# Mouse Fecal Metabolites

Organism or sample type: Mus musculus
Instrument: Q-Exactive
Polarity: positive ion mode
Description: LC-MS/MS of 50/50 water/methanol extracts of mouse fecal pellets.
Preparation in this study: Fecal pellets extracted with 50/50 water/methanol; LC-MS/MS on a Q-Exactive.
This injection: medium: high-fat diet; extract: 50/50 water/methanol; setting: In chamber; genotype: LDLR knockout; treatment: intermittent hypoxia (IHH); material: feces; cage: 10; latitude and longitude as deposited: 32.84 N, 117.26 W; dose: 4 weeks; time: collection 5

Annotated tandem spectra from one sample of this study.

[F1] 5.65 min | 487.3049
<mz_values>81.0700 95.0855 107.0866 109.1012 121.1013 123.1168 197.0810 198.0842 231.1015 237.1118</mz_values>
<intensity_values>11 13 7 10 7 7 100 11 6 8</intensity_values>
The ion is C29H43O6+. Likely class: Prenol lipids.
Peak assignments: 81.0700 C6H9+ | 95.0855 C7H11+ | 107.0866 C8H11+ | 109.1012 C8H13+ | 121.1013 C9H13+ | 123.1168 C9H15+ | 197.0810 C10H13O4+ | 231.1015 C14H15O3+ | 237.1118 C13H17O4+

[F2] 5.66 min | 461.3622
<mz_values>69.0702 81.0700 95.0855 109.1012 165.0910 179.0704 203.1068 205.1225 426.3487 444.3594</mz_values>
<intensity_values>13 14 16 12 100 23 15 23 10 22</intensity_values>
The ion is C29H49O4+. Likely class: Prenol lipids.
Peak assignments: 69.0702 C5H9+ | 81.0700 C6H9+ | 95.0855 C7H11+ | 109.1012 C8H13+ | 165.0910 C10H13O2+ | 179.0704 C10H11O3+ | 203.1068 C13H15O2+ | 205.1225 C13H17O2+ | 426.3487 C29H46O2+• | 444.3594 C29H48O3+•

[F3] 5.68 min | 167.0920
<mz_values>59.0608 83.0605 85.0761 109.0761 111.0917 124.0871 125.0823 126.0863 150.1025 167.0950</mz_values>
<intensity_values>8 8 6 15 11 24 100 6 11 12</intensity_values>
Likely formula C7H10N4O ([M+H]+, ion C7H11N4O+). Likely class: Organonitrogen compounds.
Chance of each structure for C7H10N4O [M+H]+: 6% CC(=O)Nc1nc(C)nc(C)n1 (in silico) | 5% CC(=O)Nc1nnc(C)c(C)n1 (in silico) | 4% N-[6-(methylamino)pyrimidin-4-yl]acetamide, CNc1cc(NC(C)=O)ncn1 | 85% other
Peak assignments: 59.0608 C2H7N2+ (loss of C5H4N2O) | 83.0605 C4H7N2+ (loss of C3H4N2O) | 85.0761 C4H9N2+ (loss of C3H2N2O) | 109.0761 C6H9N2+ (loss of CH2N2O) | 111.0917 C6H11N2+ (loss of CN2O) | 124.0871 C6H10N3+ (loss of HNCO) | 125.0823 C5H9N4+ (loss of C2H2O)

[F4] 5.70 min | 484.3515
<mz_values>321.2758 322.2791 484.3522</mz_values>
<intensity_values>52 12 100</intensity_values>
Unknown.

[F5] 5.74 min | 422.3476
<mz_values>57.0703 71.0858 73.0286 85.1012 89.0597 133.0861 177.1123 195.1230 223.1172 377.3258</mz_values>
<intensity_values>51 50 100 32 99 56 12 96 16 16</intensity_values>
Likely formula C22H44O6 ([M+NH4]+, ion C22H48NO6+). Likely class: Carboxylic acids and derivatives.
Chance of each structure for C22H44O6 [M+NH4]+: 20% CCCCCCCCCCCCCOCCOCCOCCOCCOC=O (in silico) | 80% other
Peak assignments: 57.0703 C4H9+ | 71.0858 C5H11+ | 73.0286 C3H5O2+ | 85.1012 C6H13+ | 195.1230 C8H19O5+ | 223.1172 C9H19O6+ (loss of C13H29N) | 377.3258 C21H45O5+ (loss of CH3NO)

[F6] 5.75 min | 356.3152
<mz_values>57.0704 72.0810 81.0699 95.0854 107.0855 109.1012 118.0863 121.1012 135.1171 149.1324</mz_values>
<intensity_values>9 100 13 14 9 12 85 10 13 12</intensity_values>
Likely formula C21H41NO3 ([M+H]+, ion C21H42NO3+). Likely class: Carboxylic acids and derivatives.
Chance of each structure for C21H41NO3 [M+H]+: 20% N-Palmitoyl valine, CCCCCCCCCCCCCCCC(=O)NC(C(=O)O)C(C)C | 3% 2-(hexadecanoylamino)pentanoic acid, CCCCCCCCCCCCCCCC(=O)NC(CCC)C(=O)O | 77% other
Peak assignments: 57.0704 C4H9+ | 72.0810 C4H10N+ | 81.0699 C6H9+ | 95.0854 C7H11+ | 107.0855 C8H11+ | 109.1012 C8H13+ | 118.0863 C5H12NO2+ | 121.1012 C9H13+ | 135.1171 C10H15+ | 149.1324 C11H17+

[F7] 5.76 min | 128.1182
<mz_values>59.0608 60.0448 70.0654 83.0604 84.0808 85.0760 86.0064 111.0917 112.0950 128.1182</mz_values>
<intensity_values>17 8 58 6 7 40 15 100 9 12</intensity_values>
The ion is C6H14N3+.
Chance of each structure for C6H13N3 [M+H]+: 10% 2-(2-methyl-4,5-dihydroimidazol-1-yl)ethanamine, CC1=NCCN1CCN | 90% other
Peak assignments: 59.0608 C2H7N2+ (loss of C4H7N) | 70.0654 C4H8N+ (loss of C2H6N2) | 83.0604 C4H7N2+ (loss of C2H7N) | 84.0808 C5H10N+ (loss of CH4N2) | 85.0760 C4H9N2+ (loss of C2H5N) | 111.0917 C6H11N2+ (loss of NH3) | 128.1182 C6H14N3+ (precursor)

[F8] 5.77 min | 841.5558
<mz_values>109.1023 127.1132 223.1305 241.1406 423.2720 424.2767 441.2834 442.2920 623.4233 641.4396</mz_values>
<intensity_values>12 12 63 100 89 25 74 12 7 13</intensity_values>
Unassigned.

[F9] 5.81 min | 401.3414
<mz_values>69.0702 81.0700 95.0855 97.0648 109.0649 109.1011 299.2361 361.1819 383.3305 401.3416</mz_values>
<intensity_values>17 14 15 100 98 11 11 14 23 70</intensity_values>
Likely formula C27H44O2 ([M+H]+, ion C27H45O2+). Likely class: Steroids and steroid derivatives.
Chance of each structure for C27H44O2 [M+H]+: 23% CC(C)CC(O)CC(C)C1CCC2C3CCC4=CC(=O)CCC4(C)C3CCC12C | 8% 3-oxocholest-4-en-26-ol, CC(CO)CCCC(C)C1CCC2C3CCC4=CC(=O)CCC4(C)C3CCC12C | 3% CC(CCCC(C)(C)O)C1CCC2C3CC=C4CC(=O)CCC4(C)C3CCC12C | 66% other
Peak assignments: 69.0702 C5H9+ | 81.0700 C6H9+ | 95.0855 C7H11+ | 97.0648 C6H9O+ | 109.0649 C7H9O+ | 109.1011 C8H13+ | 299.2361 C21H31O+ (loss of C6H14O) | 383.3305 C27H43O+ (loss of H2O) | 401.3416 C27H45O2+ (precursor)

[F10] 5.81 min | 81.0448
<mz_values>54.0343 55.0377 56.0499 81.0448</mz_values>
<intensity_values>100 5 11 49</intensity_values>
Likely formula C4H4N2 ([M+H]+, ion C4H5N2+).
Chance of each structure for C4H4N2 [M+H]+: 30% Pyrimidine, c1cncnc1 | 25% Pyrazine, c1cnccn1 | 7% Pyridazine, c1ccnnc1 | 38% other
Peak assignments: 54.0343 C3H4N+ (loss of HCN) | 81.0448 C4H5N2+ (precursor)

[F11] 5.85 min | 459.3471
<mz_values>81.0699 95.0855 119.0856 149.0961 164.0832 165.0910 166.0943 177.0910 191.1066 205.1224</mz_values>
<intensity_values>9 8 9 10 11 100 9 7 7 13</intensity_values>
The ion is C29H47O4+. Likely class: Prenol lipids.
Peak assignments: 81.0699 C6H9+ | 95.0855 C7H11+ | 119.0856 C9H11+ | 149.0961 C10H13O+ | 164.0832 C10H12O2+• | 165.0910 C10H13O2+ | 177.0910 C11H13O2+ | 191.1066 C12H15O2+ | 205.1224 C13H17O2+

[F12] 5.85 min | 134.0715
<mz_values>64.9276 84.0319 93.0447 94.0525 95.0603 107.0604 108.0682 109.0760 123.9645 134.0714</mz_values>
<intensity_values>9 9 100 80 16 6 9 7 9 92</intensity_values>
The ion is C7H8N3+.
Peak assignments: 93.0447 C5H5N2+ (loss of C2H3N) | 94.0525 C5H6N2+• | 95.0603 C5H7N2+ (loss of C2HN) | 107.0604 C6H7N2+ (loss of HCN) | 134.0714 C7H8N3+ (precursor)

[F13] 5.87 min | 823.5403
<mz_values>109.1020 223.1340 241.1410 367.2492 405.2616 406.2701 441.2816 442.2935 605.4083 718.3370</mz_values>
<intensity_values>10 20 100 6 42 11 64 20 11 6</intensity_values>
Unassigned.

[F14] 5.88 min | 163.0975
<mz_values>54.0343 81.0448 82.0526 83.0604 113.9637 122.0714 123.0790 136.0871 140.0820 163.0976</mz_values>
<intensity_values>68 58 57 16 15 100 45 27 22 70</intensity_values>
The ion is C8H11N4+.
Peak assignments: 54.0343 C3H4N+ (loss of C5H7N3) | 81.0448 C4H5N2+ (loss of C4H6N2) | 83.0604 C4H7N2+ (loss of C4H4N2) | 122.0714 C6H8N3+ (loss of C2H3N) | 123.0790 C6H9N3+• | 136.0871 C7H10N3+ (loss of HCN) | 163.0976 C8H11N4+ (precursor)

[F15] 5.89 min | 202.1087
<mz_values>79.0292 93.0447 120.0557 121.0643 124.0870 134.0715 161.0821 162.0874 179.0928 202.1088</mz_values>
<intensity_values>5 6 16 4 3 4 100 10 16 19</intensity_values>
The ion is C10H12N5+.
Peak assignments: 79.0292 C4H3N2+ (loss of C6H9N3) | 93.0447 C5H5N2+ (loss of C5H7N3) | 120.0557 C6H6N3+ (loss of C4H6N2) | 161.0821 C8H9N4+ (loss of C2H3N) | 202.1088 C10H12N5+ (precursor)

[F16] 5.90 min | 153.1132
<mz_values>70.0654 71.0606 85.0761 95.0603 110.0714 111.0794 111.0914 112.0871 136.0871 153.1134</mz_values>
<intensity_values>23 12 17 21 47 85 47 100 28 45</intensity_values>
The ion is C7H13N4+.
Peak assignments: 70.0654 C4H8N+ (loss of C3H5N3) | 71.0606 C3H7N2+ (loss of C4H6N2) | 85.0761 C4H9N2+ (loss of C3H4N2) | 95.0603 C5H7N2+ (loss of C2H6N2) | 110.0714 C5H8N3+ (loss of C2H5N) | 111.0914 C6H11N2+ (loss of CH2N2) | 112.0871 C5H10N3+ (loss of C2H3N) | 136.0871 C7H10N3+ (loss of NH3) | 153.1134 C7H13N4+ (precursor)

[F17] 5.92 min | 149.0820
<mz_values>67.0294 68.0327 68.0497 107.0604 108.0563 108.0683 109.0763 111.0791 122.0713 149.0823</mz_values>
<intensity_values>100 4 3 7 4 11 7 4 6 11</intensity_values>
The ion is C7H9N4+.
Chance of each structure for C7H8N4 [M+H]+: 38% (2,6-dimethylpyrimidin-4-yl)cyanamide, Cc1cc(NC#N)nc(C)n1 | 12% (4,6-Dimethylpyrimidin-2-yl)cyanamide, Cc1cc(C)nc(NC#N)n1 | 9% 5,7-dimethyl-[1,2,4]triazolo[1,5-a]pyrimidine, Cc1cc(C)n2ncnc2n1 | 41% other
Peak assignments: 67.0294 C3H3N2+ (loss of C4H6N2) | 107.0604 C6H7N2+ (loss of CH2N2) | 108.0683 C6H8N2+• | 109.0763 C6H9N2+ (loss of CN2) | 122.0713 C6H8N3+ (loss of HCN) | 149.0823 C7H9N4+ (precursor)

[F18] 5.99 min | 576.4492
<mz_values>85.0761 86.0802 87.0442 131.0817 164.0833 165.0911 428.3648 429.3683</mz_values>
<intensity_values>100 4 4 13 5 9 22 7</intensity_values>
Unknown.

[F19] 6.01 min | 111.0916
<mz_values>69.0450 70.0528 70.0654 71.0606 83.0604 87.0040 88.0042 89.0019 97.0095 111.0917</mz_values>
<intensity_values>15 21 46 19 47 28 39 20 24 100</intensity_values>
The ion is C6H11N2+.
Peak assignments: 69.0450 C3H5N2+ (loss of C3H6) | 70.0654 C4H8N+ (loss of C2H3N) | 71.0606 C3H7N2+ (loss of C3H4) | 83.0604 C4H7N2+ (loss of C2H4) | 111.0917 C6H11N2+ (precursor)

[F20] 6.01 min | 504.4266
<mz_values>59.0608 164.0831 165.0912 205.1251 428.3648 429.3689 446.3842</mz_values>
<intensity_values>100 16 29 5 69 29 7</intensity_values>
Unassigned.

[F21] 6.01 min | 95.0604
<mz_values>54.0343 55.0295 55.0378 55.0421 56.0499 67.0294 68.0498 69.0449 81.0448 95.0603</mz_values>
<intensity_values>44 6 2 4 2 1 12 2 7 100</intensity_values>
The ion is C5H7N2+.
Peak assignments: 54.0343 C3H4N+ (loss of C2H3N) | 55.0295 C2H3N2+ (loss of C3H4) | 56.0499 C3H6N+ (loss of C2HN) | 68.0498 C4H6N+ (loss of HCN) | 69.0449 C3H5N2+ (loss of C2H2) | 81.0448 C4H5N2+ (loss of CH2) | 95.0603 C5H7N2+ (precursor)

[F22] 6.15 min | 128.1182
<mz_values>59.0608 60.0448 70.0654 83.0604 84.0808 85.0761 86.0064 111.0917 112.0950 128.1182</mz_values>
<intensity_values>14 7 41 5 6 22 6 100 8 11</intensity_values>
The ion is C6H14N3+.
Chance of each structure for C6H13N3 [M+H]+: 10% 2-(2-methyl-4,5-dihydroimidazol-1-yl)ethanamine, CC1=NCCN1CCN | 90% other
Peak assignments: 59.0608 C2H7N2+ (loss of C4H7N) | 70.0654 C4H8N+ (loss of C2H6N2) | 83.0604 C4H7N2+ (loss of C2H7N) | 84.0808 C5H10N+ (loss of CH4N2) | 85.0761 C4H9N2+ (loss of C2H5N) | 111.0917 C6H11N2+ (loss of NH3) | 128.1182 C6H14N3+ (precursor)

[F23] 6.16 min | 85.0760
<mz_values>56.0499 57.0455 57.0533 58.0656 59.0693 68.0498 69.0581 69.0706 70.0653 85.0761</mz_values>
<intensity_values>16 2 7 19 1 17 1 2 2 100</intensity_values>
The ion is C4H9N2+.
Peak assignments: 56.0499 C3H6N+ (loss of CH3N) | 57.0455 C2H5N2+ (loss of C2H4) | 58.0656 C3H8N+ (loss of HCN) | 68.0498 C4H6N+ (loss of NH3) | 85.0761 C4H9N2+ (precursor)

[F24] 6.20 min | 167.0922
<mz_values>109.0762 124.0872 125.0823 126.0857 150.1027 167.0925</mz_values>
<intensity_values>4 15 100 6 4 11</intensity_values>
Likely formula C7H10N4O ([M+H]+, ion C7H11N4O+). Likely class: Organonitrogen compounds.
Chance of each structure for C7H10N4O [M+H]+: 6% CC(=O)Nc1nc(C)nc(C)n1 (in silico) | 5% CC(=O)Nc1nnc(C)c(C)n1 (in silico) | 4% N-[6-(methylamino)pyrimidin-4-yl]acetamide, CNc1cc(NC(C)=O)ncn1 | 85% other
Peak assignments: 124.0872 C6H10N3+ (loss of HNCO) | 125.0823 C5H9N4+ (loss of C2H2O) | 167.0925 C7H11N4O+ (precursor)

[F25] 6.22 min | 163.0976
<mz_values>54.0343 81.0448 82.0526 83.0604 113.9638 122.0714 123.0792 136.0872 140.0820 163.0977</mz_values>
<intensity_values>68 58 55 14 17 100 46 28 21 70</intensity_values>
The ion is C8H11N4+.
Peak assignments: 54.0343 C3H4N+ (loss of C5H7N3) | 81.0448 C4H5N2+ (loss of C4H6N2) | 83.0604 C4H7N2+ (loss of C4H4N2) | 122.0714 C6H8N3+ (loss of C2H3N) | 123.0792 C6H9N3+• | 136.0872 C7H10N3+ (loss of HCN) | 163.0977 C8H11N4+ (precursor)

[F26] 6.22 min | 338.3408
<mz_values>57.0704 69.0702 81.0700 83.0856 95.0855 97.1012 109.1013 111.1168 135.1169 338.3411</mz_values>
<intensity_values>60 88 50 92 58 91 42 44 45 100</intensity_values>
[M+H]+ of FA 22:1 amide, C22H43NO; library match, given at the level the spectrum supports. The chain is known only by its carbons and double bonds. Class: fatty acid amide.
Peak assignments: 57.0704 C4H9+ | 69.0702 C5H9+ | 81.0700 C6H9+ | 83.0856 C6H11+ | 95.0855 C7H11+ | 97.1012 C7H13+ | 109.1013 C8H13+ | 111.1168 C8H15+ | 135.1169 C10H15+ | 338.3411 C22H44NO+ (precursor)

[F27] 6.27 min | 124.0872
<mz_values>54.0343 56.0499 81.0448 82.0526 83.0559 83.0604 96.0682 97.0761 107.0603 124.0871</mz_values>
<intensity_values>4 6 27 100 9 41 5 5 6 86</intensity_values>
The ion is C6H10N3+.
Peak assignments: 54.0343 C3H4N+ (loss of C3H6N2) | 56.0499 C3H6N+ (loss of C3H4N2) | 81.0448 C4H5N2+ (loss of C2H5N) | 83.0604 C4H7N2+ (loss of C2H3N) | 97.0761 C5H9N2+ (loss of HCN) | 107.0603 C6H7N2+ (loss of NH3) | 124.0871 C6H10N3+ (precursor)

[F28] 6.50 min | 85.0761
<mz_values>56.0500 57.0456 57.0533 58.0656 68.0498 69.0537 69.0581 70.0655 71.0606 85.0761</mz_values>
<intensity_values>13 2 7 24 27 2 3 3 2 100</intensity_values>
The ion is C4H9N2+.
Peak assignments: 56.0500 C3H6N+ (loss of CH3N) | 57.0456 C2H5N2+ (loss of C2H4) | 58.0656 C3H8N+ (loss of HCN) | 68.0498 C4H6N+ (loss of NH3) | 71.0606 C3H7N2+ (loss of CH2) | 85.0761 C4H9N2+ (precursor)

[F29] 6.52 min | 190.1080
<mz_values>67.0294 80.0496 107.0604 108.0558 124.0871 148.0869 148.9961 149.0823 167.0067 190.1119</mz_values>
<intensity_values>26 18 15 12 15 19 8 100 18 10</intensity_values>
The ion is C9H12N5+.
Peak assignments: 67.0294 C3H3N2+ (loss of C6H9N3) | 80.0496 C5H6N+ (loss of C4H6N4) | 107.0604 C6H7N2+ (loss of C3H5N3) | 108.0558 C5H6N3+ (loss of C4H6N2) | 124.0871 C6H10N3+ (loss of C3H2N2) | 148.0869 C8H10N3+ (loss of CH2N2) | 149.0823 C7H9N4+ (loss of C2H3N)

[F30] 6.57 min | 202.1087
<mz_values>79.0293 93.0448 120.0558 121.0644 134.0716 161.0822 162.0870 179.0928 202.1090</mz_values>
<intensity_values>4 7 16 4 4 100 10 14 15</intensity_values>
The ion is C10H12N5+.
Peak assignments: 79.0293 C4H3N2+ (loss of C6H9N3) | 93.0448 C5H5N2+ (loss of C5H7N3) | 120.0558 C6H6N3+ (loss of C4H6N2) | 134.0716 C7H8N3+ (loss of C3H4N2) | 161.0822 C8H9N4+ (loss of C2H3N) | 202.1090 C10H12N5+ (precursor)

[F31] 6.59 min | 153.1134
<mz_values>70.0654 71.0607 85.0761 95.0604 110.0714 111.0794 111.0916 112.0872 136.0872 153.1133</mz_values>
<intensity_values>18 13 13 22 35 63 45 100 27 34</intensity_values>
The ion is C7H13N4+.
Peak assignments: 70.0654 C4H8N+ (loss of C3H5N3) | 71.0607 C3H7N2+ (loss of C4H6N2) | 85.0761 C4H9N2+ (loss of C3H4N2) | 95.0604 C5H7N2+ (loss of C2H6N2) | 110.0714 C5H8N3+ (loss of C2H5N) | 111.0916 C6H11N2+ (loss of CH2N2) | 112.0872 C5H10N3+ (loss of C2H3N) | 136.0872 C7H10N3+ (loss of NH3) | 153.1133 C7H13N4+ (precursor)

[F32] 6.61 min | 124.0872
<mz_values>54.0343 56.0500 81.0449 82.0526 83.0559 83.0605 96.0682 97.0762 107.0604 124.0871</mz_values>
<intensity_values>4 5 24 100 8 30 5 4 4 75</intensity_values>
The ion is C6H10N3+.
Peak assignments: 54.0343 C3H4N+ (loss of C3H6N2) | 56.0500 C3H6N+ (loss of C3H4N2) | 81.0449 C4H5N2+ (loss of C2H5N) | 83.0605 C4H7N2+ (loss of C2H3N) | 107.0604 C6H7N2+ (loss of NH3) | 124.0871 C6H10N3+ (precursor)

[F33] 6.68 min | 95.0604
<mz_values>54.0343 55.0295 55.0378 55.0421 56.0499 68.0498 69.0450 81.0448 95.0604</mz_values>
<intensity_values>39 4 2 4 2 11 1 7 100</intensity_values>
The ion is C5H7N2+.
Peak assignments: 54.0343 C3H4N+ (loss of C2H3N) | 55.0295 C2H3N2+ (loss of C3H4) | 56.0499 C3H6N+ (loss of C2HN) | 68.0498 C4H6N+ (loss of HCN) | 81.0448 C4H5N2+ (loss of CH2) | 95.0604 C5H7N2+ (precursor)

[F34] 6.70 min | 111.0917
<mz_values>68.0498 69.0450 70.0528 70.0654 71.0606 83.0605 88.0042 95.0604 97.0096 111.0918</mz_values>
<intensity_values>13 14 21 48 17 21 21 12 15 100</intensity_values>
The ion is C6H11N2+.
Peak assignments: 68.0498 C4H6N+ (loss of C2H5N) | 69.0450 C3H5N2+ (loss of C3H6) | 70.0654 C4H8N+ (loss of C2H3N) | 71.0606 C3H7N2+ (loss of C3H4) | 83.0605 C4H7N2+ (loss of C2H4) | 95.0604 C5H7N2+ (loss of CH4) | 111.0918 C6H11N2+ (precursor)

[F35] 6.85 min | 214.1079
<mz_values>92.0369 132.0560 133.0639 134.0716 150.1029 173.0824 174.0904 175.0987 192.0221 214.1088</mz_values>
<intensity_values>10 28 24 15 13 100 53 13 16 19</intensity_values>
The ion is C11H12N5+.
Peak assignments: 132.0560 C7H6N3+ (loss of C4H6N2) | 133.0639 C7H7N3+• | 134.0716 C7H8N3+ (loss of C4H4N2) | 173.0824 C9H9N4+ (loss of C2H3N) | 174.0904 C9H10N4+• | 175.0987 C9H11N4+ (loss of C2HN) | 214.1088 C11H12N5+ (precursor)

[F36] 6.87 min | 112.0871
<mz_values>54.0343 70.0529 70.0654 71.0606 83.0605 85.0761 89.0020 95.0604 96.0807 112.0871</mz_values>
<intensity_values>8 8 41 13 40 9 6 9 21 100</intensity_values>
The ion is C5H10N3+.
Peak assignments: 54.0343 C3H4N+ (loss of C2H6N2) | 70.0654 C4H8N+ (loss of CH2N2) | 71.0606 C3H7N2+ (loss of C2H3N) | 83.0605 C4H7N2+ (loss of CH3N) | 85.0761 C4H9N2+ (loss of HCN) | 95.0604 C5H7N2+ (loss of NH3) | 112.0871 C5H10N3+ (precursor)

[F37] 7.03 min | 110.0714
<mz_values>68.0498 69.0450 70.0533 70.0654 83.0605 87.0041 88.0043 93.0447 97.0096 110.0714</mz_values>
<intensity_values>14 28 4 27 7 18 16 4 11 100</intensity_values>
The ion is C5H8N3+.
Peak assignments: 68.0498 C4H6N+ (loss of CH2N2) | 69.0450 C3H5N2+ (loss of C2H3N) | 70.0654 C4H8N+ (loss of CN2) | 83.0605 C4H7N2+ (loss of HCN) | 93.0447 C5H5N2+ (loss of NH3) | 110.0714 C5H8N3+ (precursor)

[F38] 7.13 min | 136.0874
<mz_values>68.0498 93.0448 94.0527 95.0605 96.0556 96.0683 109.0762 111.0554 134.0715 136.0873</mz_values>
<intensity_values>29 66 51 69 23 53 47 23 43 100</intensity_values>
The ion is C7H10N3+.
Peak assignments: 68.0498 C4H6N+ (loss of C3H4N2) | 93.0448 C5H5N2+ (loss of C2H5N) | 94.0527 C5H6N2+• | 95.0605 C5H7N2+ (loss of C2H3N) | 96.0556 C4H6N3+ (loss of C3H4) | 109.0762 C6H9N2+ (loss of HCN) | 136.0873 C7H10N3+ (precursor)
